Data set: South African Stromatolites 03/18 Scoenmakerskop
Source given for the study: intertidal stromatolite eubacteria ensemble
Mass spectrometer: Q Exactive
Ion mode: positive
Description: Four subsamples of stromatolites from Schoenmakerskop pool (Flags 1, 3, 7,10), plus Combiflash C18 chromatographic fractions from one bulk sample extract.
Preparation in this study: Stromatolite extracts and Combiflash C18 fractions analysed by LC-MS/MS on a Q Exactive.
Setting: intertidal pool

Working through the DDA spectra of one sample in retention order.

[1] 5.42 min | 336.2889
76.0760(1.00) [C3H10NO+]
79.0541(0.06) [C6H7+]
89.0598(0.13)
91.9059(0.06)
95.0859(0.07) [C7H11+]
109.1015(0.07) [C8H13+]
121.1013(0.06) [C9H13+]
151.0965(0.15)
318.2797(0.20) [C21H36NO+]
336.2877(0.06) [precursor]
What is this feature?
Ion formula probably C21H38NO2+. Estimated probability 0.85.
Ranked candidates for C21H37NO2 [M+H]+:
  34% N-(3-hydroxypropyl)octadeca-9,12,15-trienamide, CCC=CCC=CCC=CCCCCCCCC(=O)NCCCO
  66% none of these

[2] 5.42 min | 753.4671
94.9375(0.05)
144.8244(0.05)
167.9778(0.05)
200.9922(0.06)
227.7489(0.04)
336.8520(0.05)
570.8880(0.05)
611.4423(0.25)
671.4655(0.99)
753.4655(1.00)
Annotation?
Unknown.

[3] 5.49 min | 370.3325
81.0701(0.58) [C6H9+]
95.0857(0.64) [C7H11+]
109.1013(0.34) [C8H13+]
121.0651(0.20) [C8H9O+]
123.1168(0.29) [C9H15+]
227.1277(0.24)
317.2845(0.51) [C22H37O+]
334.3097(0.21) [C22H40NO+]
335.2949(1.00) [C22H39O2+]
352.3218(0.45) [C22H42NO2+]
What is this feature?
The ion is C22H44NO3+. Estimated probability 0.99.

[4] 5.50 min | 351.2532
107.0856(0.10) [C8H11+]
121.1015(0.18) [C9H13+]
149.0965(0.25) [C10H13O+]
163.1119(0.13) [C11H15O+]
181.1223(0.13) [C11H17O2+]
193.0651(0.27)
277.0863(0.34)
319.2273(1.00) [C20H31O3+]
334.2817(0.27)
351.2540(0.13) [precursor]
Best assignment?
The ion is C21H35O4+. Estimated probability 1.00.

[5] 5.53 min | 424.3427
79.0545(0.21) [C6H7+]
93.0701(0.08) [C7H9+]
107.0857(0.32) [C8H11+]
109.0650(0.19) [C7H9O+]
117.0700(0.19) [C9H9+]
135.0806(0.28) [C9H11O+]
152.1072(0.20) [C9H14NO+]
170.1176(0.07) [C9H16NO2+]
406.3321(0.11) [C25H44NO3+]
424.3428(1.00) [precursor]
Annotation?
Ion formula probably C25H46NO4+. Estimated probability 0.76.

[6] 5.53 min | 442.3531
79.0545(0.15) [C6H7+]
93.0700(0.07) [C7H9+]
107.0857(0.21) [C8H11+]
109.0649(0.14) [C7H9O+]
117.0700(0.15) [C9H9+]
135.0806(0.23) [C9H11O+]
152.1071(0.18) [C9H14NO+]
170.1179(0.07) [C9H16NO2+]
406.3323(0.07) [C25H44NO3+]
424.3426(1.00) [C25H46NO4+]
Which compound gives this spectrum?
The ion is C25H48NO5+. Estimated probability 0.91.

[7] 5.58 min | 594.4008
101.0597(0.07) [C5H9O2+]
101.0962(0.05) [C6H13O+]
135.0806(0.72) [C9H11O+]
173.0963(0.32) [C12H13O+]
175.1118(0.05) [C12H15O+]
191.1068(0.08) [C12H15O2+]
235.1332(0.05) [C14H19O3+]
253.1437(0.14) [C14H21O4+]
309.2063(1.00) [C18H29O4+]
Annotation?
Likely formula C33H52O8 ([M+NH4]+, ion C33H56NO8+). Likely class: Benzene and substituted derivatives. Estimated probability 0.99.
Ranked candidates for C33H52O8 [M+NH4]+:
  21% CCCCOCCOCC(O)COc1ccc(C(C)(C)c2ccc(OCC(O)COCCOCCCC)cc2)cc1 (in silico)
  79% none of these

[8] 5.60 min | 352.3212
81.0702(0.15) [C6H9+]
87.9773(0.07)
90.9771(0.07)
91.9042(0.06)
95.0857(0.13) [C7H11+]
97.1012(0.10) [C7H13+]
292.2995(0.14) [C20H38N+]
293.2864(0.07)
310.3105(1.00) [C20H40NO+]
352.3214(0.14) [precursor]
Best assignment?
The ion is C22H42NO2+. Estimated probability 0.99.
